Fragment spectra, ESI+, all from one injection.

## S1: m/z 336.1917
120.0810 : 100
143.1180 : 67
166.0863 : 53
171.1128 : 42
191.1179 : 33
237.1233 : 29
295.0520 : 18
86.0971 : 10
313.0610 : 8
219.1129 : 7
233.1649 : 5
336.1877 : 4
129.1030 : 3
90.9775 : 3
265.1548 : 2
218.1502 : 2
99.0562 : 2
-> C17H26N3O4+; most likely C17H25N3O4 as [M+H]+. No structure assigned. Confidence 0.97. RT = 230 s.
Annotated peaks: 237.1233 C12H17N2O3+ loss of C5H9NO | 233.1649 C14H21N2O+ | 219.1129 C12H15N2O2+ | 191.1179 C11H15N2O+ | 171.1128 C8H15N2O2+ | 166.0863 C9H12NO2+ | 143.1180 C7H15N2O+ | 120.0810 C8H10N+ | 86.0971 C5H12N+
Possible structures for C17H25N3O4 [M+H]+ (probability): Gly-Leu-Phe, CC(C)CC(NC(=O)CN)C(=O)NC(Cc1ccccc1)C(=O)O, p=0.16 | Leu-Gly-Phe, CC(C)CC(N)C(=O)NCC(=O)NC(Cc1ccccc1)C(=O)O, p=0.05 | Val-Ala-Phe, CC(NC(=O)C(N)C(C)C)C(=O)NC(Cc1ccccc1)C(=O)O, p=0.04 | something else, p=0.75

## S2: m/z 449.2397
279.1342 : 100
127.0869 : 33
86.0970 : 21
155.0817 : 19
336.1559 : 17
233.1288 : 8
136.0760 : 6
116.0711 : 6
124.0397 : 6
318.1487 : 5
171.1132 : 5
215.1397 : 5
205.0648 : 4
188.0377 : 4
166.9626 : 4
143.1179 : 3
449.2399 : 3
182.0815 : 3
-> C22H33N4O6+; most likely C22H32N4O6 as [M+H]+. No structure assigned. Confidence 1.00. RT = 220 s.
Annotated peaks: 449.2399 C22H33N4O6+ (precursor) | 336.1559 C16H22N3O5+ | 318.1487 C21H20NO2+ | 279.1342 C14H19N2O4+ | 233.1288 C13H17N2O2+ | 215.1397 C10H19N2O3+ | 205.0648 C15H9O+ | 171.1132 C8H15N2O2+ | 155.0817 C7H11N2O2+ | 136.0760 C8H10NO+ | 127.0869 C6H11N2O+ | 124.0397 C6H6NO2+ | 116.0711 C5H10NO2+ | 86.0970 C5H12N+
Possible structures for C22H32N4O6 [M+H]+ (probability): CC(C)CC(N)C(=O)NCC(=O)N1CCCC1C(=O)NC(Cc1ccc(O)cc1)C(=O)O (in silico), p=0.13 | CCC(C)C(N)C(=O)NCC(=O)N1CCCC1C(=O)NC(Cc1ccc(O)cc1)C(=O)O (in silico), p=0.10 | something else, p=0.77

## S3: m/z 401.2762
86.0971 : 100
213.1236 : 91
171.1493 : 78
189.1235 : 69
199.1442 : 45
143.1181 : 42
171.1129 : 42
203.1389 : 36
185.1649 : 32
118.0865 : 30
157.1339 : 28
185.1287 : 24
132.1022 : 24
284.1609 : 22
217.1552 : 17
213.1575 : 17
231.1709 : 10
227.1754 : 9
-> C19H37N4O5+; most likely C19H36N4O5 as [M+H]+. No structure assigned. Confidence 0.91. RT = 246 s.
Annotated peaks: 284.1609 C13H22N3O4+ | 231.1709 C11H23N2O3+ | 227.1754 C12H23N2O2+ | 217.1552 C10H21N2O3+ | 213.1236 C10H17N2O3+ | 203.1389 C9H19N2O3+ | 199.1442 C10H19N2O2+ | 189.1235 C8H17N2O3+ | 185.1649 C10H21N2O+ | 185.1287 C9H17N2O2+ | 171.1493 C9H19N2O+ | 171.1129 C8H15N2O2+ | 157.1339 C8H17N2O+ | 143.1181 C7H15N2O+ | 132.1022 C6H14NO2+ | 118.0865 C5H12NO2+ | 86.0971 C5H12N+

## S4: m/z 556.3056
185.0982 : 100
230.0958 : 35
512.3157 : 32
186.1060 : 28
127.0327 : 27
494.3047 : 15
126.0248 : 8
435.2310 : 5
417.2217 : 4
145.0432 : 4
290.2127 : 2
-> No confident match or formula. RT = 263 s

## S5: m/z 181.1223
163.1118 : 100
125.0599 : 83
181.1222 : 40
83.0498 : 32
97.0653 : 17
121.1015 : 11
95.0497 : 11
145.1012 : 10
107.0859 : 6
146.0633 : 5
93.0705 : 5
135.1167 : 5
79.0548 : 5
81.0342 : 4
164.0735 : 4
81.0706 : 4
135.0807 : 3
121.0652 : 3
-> Composition C11H17O2+; not identified further. May be an in-source fragment. Confidence 1.00. RT = 248 s.
Annotated peaks: 181.1222 C11H17O2+ (precursor) | 163.1118 C11H15O+ loss of H2O | 145.1012 C11H13+ loss of 2 H2O | 135.1167 C10H15+ loss of CH2O2 | 125.0599 C7H9O2+ loss of C4H8 | 121.1015 C9H13+ loss of C2H4O2 | 107.0859 C8H11+ loss of C3H6O2 | 97.0653 C6H9O+ loss of C5H8O | 95.0497 C6H7O+ loss of C5H10O | 93.0705 C7H9+ loss of C4H8O2 | 83.0498 C5H7O+ loss of C6H10O | 81.0342 C5H5O+ | 79.0548 C6H7+

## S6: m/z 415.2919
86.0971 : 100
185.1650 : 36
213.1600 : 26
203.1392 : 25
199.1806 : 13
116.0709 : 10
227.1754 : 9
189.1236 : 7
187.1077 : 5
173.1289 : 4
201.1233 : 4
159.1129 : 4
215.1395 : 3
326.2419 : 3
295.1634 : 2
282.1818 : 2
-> C20H39N4O5+; most likely C20H38N4O5 as [M+H]+. No structure assigned. Confidence 0.92. RT = 240 s.
Annotated peaks: 227.1754 C12H23N2O2+ | 213.1600 C11H21N2O2+ | 203.1392 C9H19N2O3+ | 201.1233 C9H17N2O3+ | 199.1806 C11H23N2O+ | 189.1236 C8H17N2O3+ | 187.1077 C8H15N2O3+ | 185.1650 C10H21N2O+ | 173.1289 C8H17N2O2+ | 159.1129 C7H15N2O2+ | 116.0709 C5H10NO2+ | 86.0971 C5H12N+

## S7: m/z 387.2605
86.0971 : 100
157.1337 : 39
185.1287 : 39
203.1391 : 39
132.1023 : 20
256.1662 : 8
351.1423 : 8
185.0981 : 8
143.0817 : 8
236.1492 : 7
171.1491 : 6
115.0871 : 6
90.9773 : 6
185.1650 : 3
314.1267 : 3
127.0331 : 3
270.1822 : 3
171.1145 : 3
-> C18H35N4O5+; most likely C18H34N4O5 as [M+H]+. No structure assigned. Class: Polypeptides. Confidence 0.95. RT = 235 s.
Annotated peaks: 256.1662 C12H22N3O3+ | 236.1492 C10H22NO5+ | 203.1391 C9H19N2O3+ | 185.1287 C9H17N2O2+ | 171.1491 C9H19N2O+ | 157.1337 C8H17N2O+ | 143.0817 C6H11N2O2+ | 132.1023 C6H14NO2+ | 115.0871 C5H11N2O+ | 86.0971 C5H12N+
Possible structures for C18H34N4O5 [M+H]+ (probability): CCC(C)C(N)C(=O)NC(C)C(=O)NC(C)C(=O)NC(C(=O)O)C(C)CC, p=0.05 | CC(C)CC(N)C(=O)NC(C)C(=O)NC(C)C(=O)NC(CC(C)C)C(=O)O (in silico), p=0.04 | CC(C)CC(NC(=O)C(C)NC(=O)C(CC(C)C)NC(=O)C(C)N)C(=O)O, p=0.04 | something else, p=0.87

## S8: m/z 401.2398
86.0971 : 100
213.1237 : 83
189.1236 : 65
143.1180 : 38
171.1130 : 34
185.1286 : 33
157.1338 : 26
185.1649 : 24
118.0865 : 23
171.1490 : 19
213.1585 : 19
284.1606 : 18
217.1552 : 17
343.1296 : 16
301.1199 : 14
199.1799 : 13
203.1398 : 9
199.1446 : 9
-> Composition C18H33N4O6+; not identified further. Confidence 0.91. RT = 242 s.
Annotated peaks: 284.1606 C13H22N3O4+ | 217.1552 C10H21N2O3+ | 213.1237 C10H17N2O3+ | 203.1398 C9H19N2O3+ | 199.1799 C11H23N2O+ | 199.1446 C10H19N2O2+ | 189.1236 C8H17N2O3+ | 185.1649 C10H21N2O+ | 185.1286 C9H17N2O2+ | 171.1490 C9H19N2O+ | 171.1130 C8H15N2O2+ | 157.1338 C8H17N2O+ | 143.1180 C7H15N2O+ | 118.0865 C5H12NO2+ | 86.0971 C5H12N+

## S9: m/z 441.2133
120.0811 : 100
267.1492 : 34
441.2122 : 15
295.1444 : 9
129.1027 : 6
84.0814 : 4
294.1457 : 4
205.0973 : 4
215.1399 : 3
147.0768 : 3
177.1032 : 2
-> C23H29N4O5+; most likely C23H28N4O5 as [M+H]+. No structure assigned. Confidence 1.00. RT = 267 s.
Annotated peaks: 441.2122 C23H29N4O5+ (precursor) | 295.1444 C18H19N2O2+ | 294.1457 C14H20N3O4+ | 267.1492 C17H19N2O+ | 129.1027 C6H13N2O+ | 120.0811 C8H10N+ | 84.0814 C5H10N+
Possible structures for C23H28N4O5 [M+H]+ (probability): CC(NC(=O)CNC(=O)C(Cc1ccccc1)NC(=O)C(N)Cc1ccccc1)C(=O)O (in silico), p=0.24 | something else, p=0.76

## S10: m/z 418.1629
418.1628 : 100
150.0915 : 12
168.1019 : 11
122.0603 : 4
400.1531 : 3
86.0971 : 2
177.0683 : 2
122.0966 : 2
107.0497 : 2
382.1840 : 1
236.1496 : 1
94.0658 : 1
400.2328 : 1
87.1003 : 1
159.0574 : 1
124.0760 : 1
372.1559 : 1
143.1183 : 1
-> C19H29ClNO7+; most likely C19H28ClNO7 as [M+H]+. No structure assigned. Confidence 0.94. RT = 220 s.
Annotated peaks: 418.1628 C19H29ClNO7+ (precursor) | 400.1531 C19H27ClNO6+ loss of H2O | 236.1496 C10H22NO5+ | 177.0683 C8H14ClO2+ | 168.1019 C9H14NO2+ | 159.0574 C8H12ClO+ | 150.0915 C9H12NO+ | 124.0760 C7H10NO+ | 122.0966 C8H12N+ | 122.0603 C7H8NO+ | 107.0497 C7H7O+ | 94.0658 C6H8N+ | 86.0971 C5H12N+
Possible structures for C19H28ClNO7 [M+H]+ (probability): Deactyldoronine, CC1CC(O)(C(C)Cl)C(=O)OC2CCN(C)CC=C(COC(=O)C1(C)O)C2=O, p=0.30 | CC1C(C)C(O)(CCl)C(=O)OC2CCN(C)CC=C(COC(=O)C1(C)O)C2=O (in silico), p=0.04 | something else, p=0.66

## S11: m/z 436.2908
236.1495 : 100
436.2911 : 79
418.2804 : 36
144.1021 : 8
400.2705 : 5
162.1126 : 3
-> Formula only (level 4): C21H41NO8, [M+H]+. RT = 235 s.
Annotated peaks: 436.2911 C21H42NO8+ (precursor) | 418.2804 C21H40NO7+ loss of H2O | 400.2705 C21H38NO6+ loss of 2 H2O | 236.1495 C10H22NO5+ | 144.1021 C7H14NO2+

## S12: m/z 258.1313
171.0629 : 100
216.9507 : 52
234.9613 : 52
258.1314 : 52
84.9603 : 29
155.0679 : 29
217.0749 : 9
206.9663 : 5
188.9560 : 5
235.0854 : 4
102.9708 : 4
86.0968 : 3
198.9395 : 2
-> Unassigned. RT = 267 s

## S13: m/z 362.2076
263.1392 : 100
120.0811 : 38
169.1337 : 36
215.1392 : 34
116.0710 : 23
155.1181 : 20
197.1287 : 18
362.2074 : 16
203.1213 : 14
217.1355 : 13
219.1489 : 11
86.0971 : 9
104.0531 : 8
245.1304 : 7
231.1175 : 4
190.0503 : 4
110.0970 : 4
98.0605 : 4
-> C19H28N3O4+; most likely C19H27N3O4 as [M+H]+. No structure assigned. Confidence 0.97. RT = 252 s.
Annotated peaks: 362.2074 C19H28N3O4+ (precursor) | 263.1392 C14H19N2O3+ loss of C5H9NO | 231.1175 C18H15+ | 219.1489 C13H19N2O+ | 215.1392 C10H19N2O3+ | 197.1287 C10H17N2O2+ | 169.1337 C9H17N2O+ | 155.1181 C8H15N2O+ | 120.0811 C8H10N+ | 116.0710 C5H10NO2+ | 86.0971 C5H12N+
Possible structures for C19H27N3O4 [M+H]+ (probability): Val-Pro-Phe, CC(C)C(N)C(=O)N1CCCC1C(=O)NC(Cc1ccccc1)C(=O)O, p=0.49 | Val-Phe-Pro, CC(C)C(N)C(=O)NC(Cc1ccccc1)C(=O)N1CCCC1C(=O)O, p=0.04 | Phe-Pro-Val, CC(C)C(NC(=O)C1CCCN1C(=O)C(N)Cc1ccccc1)C(=O)O, p=0.04 | something else, p=0.43

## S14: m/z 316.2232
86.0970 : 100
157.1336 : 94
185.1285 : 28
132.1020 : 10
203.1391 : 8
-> C15H30N3O4+; most likely C15H29N3O4 as [M+H]+. No structure assigned. Confidence 0.99. RT = 248 s.
Annotated peaks: 203.1391 C9H19N2O3+ | 185.1285 C9H17N2O2+ | 157.1336 C8H17N2O+ | 132.1020 C6H14NO2+ | 86.0970 C5H12N+
Possible structures for C15H29N3O4 [M+H]+ (probability): Ala-Ile-Ile, CCC(C)C(NC(=O)C(NC(=O)C(C)N)C(C)CC)C(=O)O, p=0.08 | Ala-Ile-Leu, CCC(C)C(NC(=O)C(C)N)C(=O)NC(CC(C)C)C(=O)O, p=0.06 | Ala-Leu-Ile, CCC(C)C(NC(=O)C(CC(C)C)NC(=O)C(C)N)C(=O)O, p=0.05 | Ala-Leu-Leu, CC(C)CC(NC(=O)C(CC(C)C)NC(=O)C(C)N)C(=O)O, p=0.03 | something else, p=0.78

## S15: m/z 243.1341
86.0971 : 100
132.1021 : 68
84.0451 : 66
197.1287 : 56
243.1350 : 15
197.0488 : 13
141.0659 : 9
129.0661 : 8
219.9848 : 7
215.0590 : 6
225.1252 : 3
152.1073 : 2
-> Composition C11H19N2O4+; not identified further. Confidence 1.00. RT = 224 s.
Annotated peaks: 243.1350 C11H19N2O4+ (precursor) | 197.1287 C10H17N2O2+ loss of CH2O2 | 141.0659 C6H9N2O2+ | 132.1021 C6H14NO2+ | 129.0661 C5H9N2O2+ | 86.0971 C5H12N+ | 84.0451 C4H6NO+

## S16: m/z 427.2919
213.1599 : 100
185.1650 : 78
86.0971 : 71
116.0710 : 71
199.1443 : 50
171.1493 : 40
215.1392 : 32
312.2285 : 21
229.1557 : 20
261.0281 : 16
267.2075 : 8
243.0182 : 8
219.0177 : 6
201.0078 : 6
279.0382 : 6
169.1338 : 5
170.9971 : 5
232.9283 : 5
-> C21H39N4O5+; most likely C21H38N4O5 as [M+H]+. No structure assigned. Confidence 0.95. RT = 261 s.
Annotated peaks: 312.2285 C16H30N3O3+ | 267.2075 C15H27N2O2+ | 229.1557 C11H21N2O3+ | 215.1392 C10H19N2O3+ | 213.1599 C11H21N2O2+ | 199.1443 C10H19N2O2+ | 185.1650 C10H21N2O+ | 171.1493 C9H19N2O+ | 169.1338 C9H17N2O+ | 116.0710 C5H10NO2+ | 86.0971 C5H12N+
Possible structures for C21H38N4O5 [M+H]+ (probability): CC(C)CC(N)C(=O)NC(C(=O)NC(C(=O)N1CCCC1C(=O)O)C(C)C)C(C)C (in silico), p=0.05 | CCC(C)C(N)C(=O)NC(C(=O)NC(C(=O)N1CCCC1C(=O)O)C(C)C)C(C)C (in silico), p=0.05 | something else, p=0.90

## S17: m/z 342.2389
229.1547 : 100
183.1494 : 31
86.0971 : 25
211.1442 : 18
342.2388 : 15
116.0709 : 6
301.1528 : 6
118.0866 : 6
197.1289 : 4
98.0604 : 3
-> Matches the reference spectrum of diprotin A. Formula C17H31N3O4, ion [M+H]+, structure CCC(C)C(N)C(=O)N1CCCC1C(=O)NC(C(=O)O)C(C)CC. No standard was run, so an isomer is possible. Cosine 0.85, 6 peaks. RT = 258 s.
Annotated peaks: 342.2388 C17H32N3O4+ (precursor) | 229.1547 C11H21N2O3+ | 211.1442 C11H19N2O2+ | 183.1494 C10H19N2O+ | 98.0604 C5H8NO+ | 86.0971 C5H12N+

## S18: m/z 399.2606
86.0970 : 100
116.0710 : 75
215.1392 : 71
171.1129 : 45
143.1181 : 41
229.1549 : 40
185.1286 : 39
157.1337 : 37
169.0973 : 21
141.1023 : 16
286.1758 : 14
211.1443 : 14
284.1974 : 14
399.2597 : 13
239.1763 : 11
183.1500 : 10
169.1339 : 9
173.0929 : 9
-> C19H35N4O5+; most likely C19H34N4O5 as [M+H]+. No structure assigned. Confidence 0.98. RT = 237 s.
Annotated peaks: 399.2597 C19H35N4O5+ (precursor) | 286.1758 C13H24N3O4+ | 284.1974 C14H26N3O3+ | 239.1763 C13H23N2O2+ | 229.1549 C11H21N2O3+ | 215.1392 C10H19N2O3+ | 211.1443 C11H19N2O2+ | 185.1286 C9H17N2O2+ | 183.1500 C10H19N2O+ | 173.0929 C7H13N2O3+ | 171.1129 C8H15N2O2+ | 169.1339 C9H17N2O+ | 169.0973 C8H13N2O2+ | 157.1337 C8H17N2O+ | 143.1181 C7H15N2O+ | 141.1023 C7H13N2O+ | 116.0710 C5H10NO2+ | 86.0970 C5H12N+

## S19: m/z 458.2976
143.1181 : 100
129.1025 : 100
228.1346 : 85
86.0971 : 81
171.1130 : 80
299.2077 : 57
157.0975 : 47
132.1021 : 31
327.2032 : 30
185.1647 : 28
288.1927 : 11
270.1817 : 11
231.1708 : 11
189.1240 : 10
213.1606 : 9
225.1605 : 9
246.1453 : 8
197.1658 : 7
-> C21H40N5O6+; most likely C21H39N5O6 as [M+H]+. No structure assigned. Confidence 0.97. RT = 261 s.
Annotated peaks: 327.2032 C15H27N4O4+ | 299.2077 C14H27N4O3+ | 288.1927 C13H26N3O4+ | 270.1817 C13H24N3O3+ | 246.1453 C10H20N3O4+ | 231.1708 C11H23N2O3+ | 228.1346 C10H18N3O3+ | 225.1605 C12H21N2O2+ | 213.1606 C11H21N2O2+ | 197.1658 C11H21N2O+ | 189.1240 C8H17N2O3+ | 185.1647 C10H21N2O+ | 171.1130 C8H15N2O2+ | 157.0975 C7H13N2O2+ | 143.1181 C7H15N2O+ | 132.1021 C6H14NO2+ | 129.1025 C6H13N2O+ | 86.0971 C5H12N+

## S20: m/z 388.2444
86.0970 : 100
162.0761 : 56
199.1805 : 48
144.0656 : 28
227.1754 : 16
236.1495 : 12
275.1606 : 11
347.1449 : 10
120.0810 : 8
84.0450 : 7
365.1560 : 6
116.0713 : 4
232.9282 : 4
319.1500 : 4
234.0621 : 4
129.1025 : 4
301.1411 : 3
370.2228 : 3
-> C18H34N3O6+; most likely C18H33N3O6 as [M+H]+. No structure assigned. Confidence 0.97. RT = 254 s.
Annotated peaks: 275.1606 C12H23N2O5+ | 236.1495 C10H22NO5+ | 227.1754 C12H23N2O2+ | 199.1805 C11H23N2O+ | 162.0761 C6H12NO4+ | 144.0656 C6H10NO3+ | 120.0810 C8H10N+ | 116.0713 C5H10NO2+ | 86.0970 C5H12N+ | 84.0450 C4H6NO+

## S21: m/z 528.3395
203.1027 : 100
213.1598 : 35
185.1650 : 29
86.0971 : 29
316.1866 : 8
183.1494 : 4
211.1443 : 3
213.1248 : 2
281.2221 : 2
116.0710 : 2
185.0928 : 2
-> C25H46N5O7+; most likely C25H45N5O7 as [M+H]+. No structure assigned. Confidence 0.98. RT = 256 s.
Annotated peaks: 316.1866 C14H26N3O5+ | 213.1598 C11H21N2O2+ | 203.1027 C8H15N2O4+ | 185.1650 C10H21N2O+ | 86.0971 C5H12N+
Possible structures for C25H45N5O7 [M+H]+ (probability): CC(C)CC(NC(=O)C(N)C(C)C)C(=O)NC(CC(C)C)C(=O)N1CCCC1C(=O)NC(CO)C(=O)O, p=0.11 | something else, p=0.89

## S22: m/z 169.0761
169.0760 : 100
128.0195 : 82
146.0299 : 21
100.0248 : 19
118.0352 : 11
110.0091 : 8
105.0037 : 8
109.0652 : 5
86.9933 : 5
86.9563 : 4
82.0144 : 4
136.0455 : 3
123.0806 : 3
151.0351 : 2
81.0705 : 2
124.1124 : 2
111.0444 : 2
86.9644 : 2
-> No confident match or formula. RT = 233 s

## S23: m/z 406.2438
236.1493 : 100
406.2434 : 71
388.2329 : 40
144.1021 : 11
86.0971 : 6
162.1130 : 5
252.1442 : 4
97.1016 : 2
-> C19H36NO8+; most likely C19H35NO8 as [M+H]+. No structure assigned. Confidence 0.97. RT = 261 s.
Annotated peaks: 406.2434 C19H36NO8+ (precursor) | 388.2329 C19H34NO7+ loss of H2O | 252.1442 C10H22NO6+ | 236.1493 C10H22NO5+ | 162.1130 C7H16NO3+ | 144.1021 C7H14NO2+ | 86.0971 C5H12N+

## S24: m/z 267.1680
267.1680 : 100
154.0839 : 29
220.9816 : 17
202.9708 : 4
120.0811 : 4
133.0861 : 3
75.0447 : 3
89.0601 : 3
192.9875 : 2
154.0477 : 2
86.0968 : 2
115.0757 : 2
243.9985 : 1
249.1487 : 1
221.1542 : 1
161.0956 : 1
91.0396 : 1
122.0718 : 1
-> [M+Na]+ of C12H24N2O3: Leucylleucine, CC(C)CC(N)C(=O)NC(CC(C)C)C(=O)O, or an isomer much like it. Confidence 0.94. RT = 216 s.
Annotated peaks: 267.1680 C12H24N2NaO3+ (precursor) | 154.0839 C6H13NNaO2+ | 154.0477 C5H9NNaO3+ | 120.0811 C8H10N+ | 115.0757 C6H11O2+ | 86.0968 C5H12N+ | 75.0447 C3H7O2+
Possible structures for C12H24N2O3 [M+Na]+ (probability): Leucylleucine, CC(C)CC(N)C(=O)NC(CC(C)C)C(=O)O, p=0.12 | something else, p=0.88

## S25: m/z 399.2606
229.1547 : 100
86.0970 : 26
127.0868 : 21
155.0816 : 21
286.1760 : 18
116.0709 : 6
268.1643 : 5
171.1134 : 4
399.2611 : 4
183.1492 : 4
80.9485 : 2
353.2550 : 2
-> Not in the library, but it fragments like diprotin A (CCC(C)C(N)C(=O)N1CCCC1C(=O)NC(C(=O)O)C(C)CC) offset by +57.0215 = +C2H3NO. So [M+H]+ of C19H34N4O5. The scaffold is a hypothesis. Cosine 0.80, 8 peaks. RT = 265 s.
Annotated peaks: 399.2611 C19H35N4O5+ (precursor) | 286.1760 C13H24N3O4+ | 229.1547 C11H21N2O3+ | 183.1492 C10H19N2O+ | 155.0816 C7H11N2O2+ | 127.0868 C6H11N2O+ | 116.0709 C5H10NO2+ | 86.0970 C5H12N+

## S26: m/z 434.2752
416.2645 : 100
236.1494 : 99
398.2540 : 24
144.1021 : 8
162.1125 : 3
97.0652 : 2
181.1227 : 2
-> Ion C21H40NO8+; neutral C21H39NO8, RDBE 3; structure open. RT = 239 s.
Annotated peaks: 416.2645 C21H38NO7+ loss of H2O | 398.2540 C21H36NO6+ loss of 2 H2O | 236.1494 C10H22NO5+ | 144.1021 C7H14NO2+

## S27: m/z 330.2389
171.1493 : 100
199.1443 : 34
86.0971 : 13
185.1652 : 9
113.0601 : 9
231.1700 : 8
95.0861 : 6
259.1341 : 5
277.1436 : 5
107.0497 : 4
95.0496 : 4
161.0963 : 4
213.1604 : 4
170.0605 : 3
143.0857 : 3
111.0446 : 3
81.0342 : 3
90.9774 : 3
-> C16H32N3O4+; most likely C16H31N3O4 as [M+H]+. No structure assigned. Confidence 0.94. RT = 240 s.
Annotated peaks: 231.1700 C11H23N2O3+ loss of C5H9NO | 199.1443 C10H19N2O2+ | 185.1652 C10H21N2O+ | 171.1493 C9H19N2O+ | 113.0601 C6H9O2+ | 107.0497 C7H7O+ | 95.0861 C7H11+ | 86.0971 C5H12N+
Possible structures for C16H31N3O4 [M+H]+ (probability): Val-Val-Ile, CCC(C)C(NC(=O)C(NC(=O)C(N)C(C)C)C(C)C)C(=O)O, p=0.25 | Val-Val-Leu, CC(C)CC(NC(=O)C(NC(=O)C(N)C(C)C)C(C)C)C(=O)O, p=0.16 | something else, p=0.59

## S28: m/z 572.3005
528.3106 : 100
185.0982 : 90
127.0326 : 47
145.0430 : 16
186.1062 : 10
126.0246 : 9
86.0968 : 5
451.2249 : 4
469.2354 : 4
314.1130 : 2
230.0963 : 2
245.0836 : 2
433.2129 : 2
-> Unknown. RT = 266 s

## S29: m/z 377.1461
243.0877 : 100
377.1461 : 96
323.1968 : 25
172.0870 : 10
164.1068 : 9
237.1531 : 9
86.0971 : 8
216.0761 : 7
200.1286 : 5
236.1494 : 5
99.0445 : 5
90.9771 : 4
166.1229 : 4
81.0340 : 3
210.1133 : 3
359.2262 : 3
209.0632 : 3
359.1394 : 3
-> Level 3: C17H20N4O6 | [M+H]+ | Riboflavin or isomer | Cc1cc2nc3c(=O)[nH]c(=O)nc-3n(CC(O)C(O)C(O)CO)c2cc1C. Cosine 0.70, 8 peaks. RT = 227 s.
Annotated peaks: 377.1461 C17H21N4O6+ (precursor) | 172.0870 C10H10N3+ | 99.0445 C5H7O2+ | 81.0340 C5H5O+

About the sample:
Source given for the study: environmental samples
MS platform: Q Exactive
Study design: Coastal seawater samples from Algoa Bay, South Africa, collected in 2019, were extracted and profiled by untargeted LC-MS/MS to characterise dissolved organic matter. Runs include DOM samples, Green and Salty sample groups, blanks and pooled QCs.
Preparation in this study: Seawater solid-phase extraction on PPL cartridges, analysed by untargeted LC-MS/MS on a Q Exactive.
Material: coastal sea water DOM
Extract: PPL solid-phase extraction
Dataset: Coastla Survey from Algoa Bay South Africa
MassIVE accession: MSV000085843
